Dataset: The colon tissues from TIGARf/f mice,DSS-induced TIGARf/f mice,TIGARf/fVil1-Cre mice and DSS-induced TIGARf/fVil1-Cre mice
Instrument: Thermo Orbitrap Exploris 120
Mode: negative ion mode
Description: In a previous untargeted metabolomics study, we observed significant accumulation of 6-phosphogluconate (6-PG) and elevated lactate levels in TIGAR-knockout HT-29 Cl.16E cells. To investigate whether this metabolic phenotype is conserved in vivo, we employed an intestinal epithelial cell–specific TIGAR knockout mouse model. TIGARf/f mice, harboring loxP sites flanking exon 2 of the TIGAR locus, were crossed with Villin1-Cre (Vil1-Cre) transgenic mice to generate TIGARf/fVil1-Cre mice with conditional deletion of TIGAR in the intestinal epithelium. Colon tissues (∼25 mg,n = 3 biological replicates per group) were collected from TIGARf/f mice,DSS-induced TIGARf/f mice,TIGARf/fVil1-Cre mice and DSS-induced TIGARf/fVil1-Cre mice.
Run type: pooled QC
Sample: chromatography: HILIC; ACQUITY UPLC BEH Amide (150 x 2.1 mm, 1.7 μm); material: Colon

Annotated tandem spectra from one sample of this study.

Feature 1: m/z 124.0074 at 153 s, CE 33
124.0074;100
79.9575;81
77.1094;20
C2H6NO3S-; most likely C2H7NO3S as [M-H]-. No structure assigned. Confidence 0.93.
Candidates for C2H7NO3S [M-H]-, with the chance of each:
- Taurine, NCCS(=O)(=O)O 30%
- none of these 70%

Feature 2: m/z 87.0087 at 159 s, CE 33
87.0088;100 [C3H3O3- precursor]
59.0139;5 [C2H3O2- (CO lost)]
59.0174;2
51.0257;1
C3H3O3-; most likely C3H4O3 as [M-H]-. No structure assigned. Confidence 0.94.
Candidates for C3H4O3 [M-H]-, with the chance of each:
- Pyruvic acid, CC(=O)C(=O)O 36%
- none of these 64%

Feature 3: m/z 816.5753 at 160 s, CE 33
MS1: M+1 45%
279.2329;100 [C18H31O2-]
742.5378;68 [C41H77NO8P- (C3H6O2 lost)]
816.5720;47 [C44H83NO10P- precursor]
255.2329;47 [C16H31O2-]
59.0138;28 [C2H3O2-]
202.0788;20
281.2484;18 [C18H33O2-]
253.2174;16 [C16H29O2-]
78.9590;12 [O3P-]
203.0870;8
61.9883;7
766.5410;7 [C43H77NO8P- (CH6O2 lost)]
168.0434;5 [C4H11NO4P-]
303.2338;5 [C20H31O2-]
280.2365;4
224.0689;4
480.3092;3
phosphatidylcholine; PC 34:2; C42H80NO8P; [M+CH3COO]-. Only the total of carbons and double bonds is known.

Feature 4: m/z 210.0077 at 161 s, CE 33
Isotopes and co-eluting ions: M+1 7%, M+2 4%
210.0078;100 [C5H8NO6S- precursor]
61.9884;23
149.9867;15 [C3H4NO4S- (C2H4O2 lost)]
202.0788;13
79.9574;12
80.9652;9 [HO3S-]
106.9809;7 [C2H3O3S-]
203.0866;5
108.9964;3 [C2H5O3S-]
84.9906;2
165.9473;2
201.0695;1
94.9808;1 [CH3O3S-]
80.9167;1
78.9188;1
102.0198;1
86.0250;1
88.0039;1
179.9344;1
Composition C5H8NO6S-; not identified further. Likely class: Carboxylic acids and derivatives. Confidence 1.00.

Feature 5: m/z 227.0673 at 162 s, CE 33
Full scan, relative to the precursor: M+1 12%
227.0673;100 [C9H11N2O5- precursor]
184.0616;72 [C8H10NO4- (HNCO lost)]
61.9884;54
202.0788;47
94.0298;32 [C5H4NO-]
203.0862;21
59.0138;20 [C2H3O2-]
182.9629;11
136.0404;9 [C7H6NO2- (C2H5NO3 lost)]
66.0350;9 [C4H4N-]
183.1388;5
137.0354;4 [C6H5N2O2- (C3H6O3 lost)]
108.0454;3 [C6H6NO-]
184.0827;3
111.0199;3
60.0173;2
112.0404;2
Composition C9H11N2O5-; not identified further. Likely class: Pyrimidine nucleosides. Confidence 1.00.
